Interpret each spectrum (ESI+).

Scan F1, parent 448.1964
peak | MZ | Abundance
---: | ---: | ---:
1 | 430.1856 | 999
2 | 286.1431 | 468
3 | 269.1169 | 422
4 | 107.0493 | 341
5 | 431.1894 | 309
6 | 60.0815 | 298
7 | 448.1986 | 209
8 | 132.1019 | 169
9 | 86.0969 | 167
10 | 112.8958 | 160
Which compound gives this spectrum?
Ion C23H30NO8+, likely [M+H]+ of C23H29NO8; structure open. Retention 1.4 min.
Peak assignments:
- m/z 60.0815 C3H10N+
- m/z 86.0969 C5H12N+
- m/z 107.0493 C7H7O+
- m/z 132.1019 C6H14NO2+
- m/z 269.1169 C17H17O3+
- m/z 286.1431 C17H20NO3+
- m/z 430.1856 C23H28NO7+ (H2O lost)
- m/z 448.1986 C23H30NO8+ precursor
Chance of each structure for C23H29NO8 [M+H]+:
- 13% COc1cc2c(cc1O)C(Cc1ccc(OC3OC(CO)C(O)C(O)C3O)cc1)NCC2
- 5% COc1cc2c(cc1O)CCN(CC1(O)OCC(O)C(O)C1O)C2Cc1ccc(O)cc1 (in silico)
- 82% none of these

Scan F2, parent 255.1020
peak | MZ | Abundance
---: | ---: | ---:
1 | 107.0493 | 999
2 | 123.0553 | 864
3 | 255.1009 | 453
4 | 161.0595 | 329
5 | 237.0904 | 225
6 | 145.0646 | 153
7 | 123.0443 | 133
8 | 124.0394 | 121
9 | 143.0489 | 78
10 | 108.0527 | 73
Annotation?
Ion formula C16H15O3+; adduct and structure open. Possibly formed in the source. Retention 1.4 min.
Peak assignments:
- m/z 107.0493 C7H7O+
- m/z 123.0443 C7H7O2+
- m/z 143.0489 C10H7O+
- m/z 145.0646 C10H9O+
- m/z 161.0595 C10H9O2+ (C6H6O lost)
- m/z 237.0904 C16H13O2+ (H2O lost)
- m/z 255.1009 C16H15O3+ precursor

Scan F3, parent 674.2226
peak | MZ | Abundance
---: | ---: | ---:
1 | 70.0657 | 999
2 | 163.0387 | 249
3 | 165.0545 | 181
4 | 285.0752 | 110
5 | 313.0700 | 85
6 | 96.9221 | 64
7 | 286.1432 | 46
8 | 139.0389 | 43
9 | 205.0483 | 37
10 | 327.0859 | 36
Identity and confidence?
No confident match or formula. Retention 1.5 min.

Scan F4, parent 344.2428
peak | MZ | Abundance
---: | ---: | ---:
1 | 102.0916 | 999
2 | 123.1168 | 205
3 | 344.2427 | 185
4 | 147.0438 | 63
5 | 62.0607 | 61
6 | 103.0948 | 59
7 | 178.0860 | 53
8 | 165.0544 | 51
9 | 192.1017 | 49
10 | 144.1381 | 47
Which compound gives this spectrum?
Ion C18H34NO5+, likely [M+H]+ of C18H33NO5; structure open. Class: Fatty Acyls. Retention 1.5 min.
Peak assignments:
- m/z 62.0607 C2H8NO+
- m/z 102.0916 C5H12NO+
- m/z 123.1168 C9H15+
- m/z 144.1381 C8H18NO+
- m/z 147.0438 C9H7O2+
- m/z 165.0544 C9H9O3+
- m/z 178.0860 C10H12NO2+
- m/z 344.2427 C18H34NO5+ precursor
Chance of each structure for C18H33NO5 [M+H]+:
- 7% CCCOC(=O)CCC(=O)OC1CC(C)(C)N(CCO)C(C)(C)C1 (in silico)
- 4% CC(C)OC(=O)CCC(=O)OC1CC(C)(C)N(CCO)C(C)(C)C1 (in silico)
- 89% none of these

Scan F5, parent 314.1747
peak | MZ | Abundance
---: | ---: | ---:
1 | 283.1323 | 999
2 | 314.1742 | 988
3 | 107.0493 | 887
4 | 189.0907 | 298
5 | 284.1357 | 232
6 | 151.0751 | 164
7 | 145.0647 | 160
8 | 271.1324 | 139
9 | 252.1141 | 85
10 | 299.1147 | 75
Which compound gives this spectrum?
Level 3: C19H23NO3 | [M+H]+ | Armepavine or isomer | COc1cc2c(cc1OC)C(Cc1ccc(O)cc1)N(C)CC2. Class: Organoheterocyclic compounds / Isoquinolines and derivatives. Retention 1.6 min.
Peak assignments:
- m/z 107.0493 C7H7O+
- m/z 145.0647 C10H9O+
- m/z 151.0751 C9H11O2+
- m/z 189.0907 C12H13O2+
- m/z 271.1324 C17H19O3+ (C2H5N lost)
- m/z 283.1323 C18H19O3+ (CH5N lost)
- m/z 314.1742 C19H24NO3+ precursor

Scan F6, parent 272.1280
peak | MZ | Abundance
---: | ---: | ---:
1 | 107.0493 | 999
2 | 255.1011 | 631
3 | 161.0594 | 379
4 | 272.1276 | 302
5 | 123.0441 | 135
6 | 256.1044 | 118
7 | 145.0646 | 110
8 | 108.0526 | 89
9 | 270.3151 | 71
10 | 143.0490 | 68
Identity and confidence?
C16H17NO3, seen as [M+H]+. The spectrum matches Higenamine, Oc1ccc(CC2NCCc3cc(O)c(O)cc32)cc1 (MSI level 2). No standard was run, so an isomer is possible. (Organoheterocyclic compounds > Isoquinolines and derivatives). Retention 1.6 min.
Peak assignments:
- m/z 107.0493 C7H7O+ hydroxybenzyl
- m/z 123.0441 C7H7O2+
- m/z 143.0490 C10H7O+
- m/z 145.0646 C10H9O+
- m/z 161.0594 C10H9O2+
- m/z 255.1011 C16H15O3+ (NH3 lost)
- m/z 272.1276 C16H18NO3+ precursor

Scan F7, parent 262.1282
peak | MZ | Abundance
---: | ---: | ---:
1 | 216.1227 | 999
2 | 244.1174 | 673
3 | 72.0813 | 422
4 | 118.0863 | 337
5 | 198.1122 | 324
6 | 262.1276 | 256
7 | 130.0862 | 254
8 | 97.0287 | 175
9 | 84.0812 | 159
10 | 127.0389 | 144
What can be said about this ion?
Ion formula C11H20NO6+; adduct and structure open. Class: Carboxylic acids and derivatives. Retention 1.4 min.
Peak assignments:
- m/z 72.0813 C4H10N+
- m/z 84.0812 C5H10N+
- m/z 97.0287 C5H5O2+
- m/z 118.0863 C5H12NO2+
- m/z 127.0389 C6H7O3+
- m/z 130.0862 C6H12NO2+
- m/z 198.1122 C10H16NO3+ (CH2O2 + H2O lost)
- m/z 216.1227 C10H18NO4+ (CH2O2 lost)
- m/z 244.1174 C11H18NO5+ (H2O lost)
- m/z 262.1276 C11H20NO6+ precursor
Chance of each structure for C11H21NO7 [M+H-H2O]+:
- 15% N-(1-Deoxy-1-fructosyl)valine, CC(C)C(NCC1(O)OC(CO)C(O)C1O)C(=O)O
- 10% CC(C)C(NCC(=O)C(O)C(O)C(O)CO)C(=O)O
- 4% N-(1-deoxy-fructopyranos-1-yl)-valine betaine, CC(C)C(NCC1(O)OCC(O)C(O)C1O)C(=O)O
- 71% none of these

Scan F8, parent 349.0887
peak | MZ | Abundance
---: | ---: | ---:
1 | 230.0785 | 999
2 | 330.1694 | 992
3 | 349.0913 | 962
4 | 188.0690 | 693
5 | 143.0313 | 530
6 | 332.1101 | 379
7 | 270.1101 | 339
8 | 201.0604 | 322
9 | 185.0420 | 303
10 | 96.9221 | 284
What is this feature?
Ion C15H18NaO8+, likely [M+Na]+ of C15H18O8; structure open. Retention 1.3 min.
Peak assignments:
- m/z 143.0313 C4H8NaO4+
- m/z 185.0420 C6H10NaO5+
- m/z 201.0604 C5H13O8+
- m/z 230.0785 C10H14O6+•
- m/z 270.1101 C13H18O6+•
- m/z 349.0913 C15H18NaO8+ precursor

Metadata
Species: Nelumbo nucifera
Instrument: Q Exactive
Study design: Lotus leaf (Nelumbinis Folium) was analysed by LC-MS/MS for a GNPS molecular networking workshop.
Material: leaf
Method: Q Exactive
Data set: Workshop molecular network
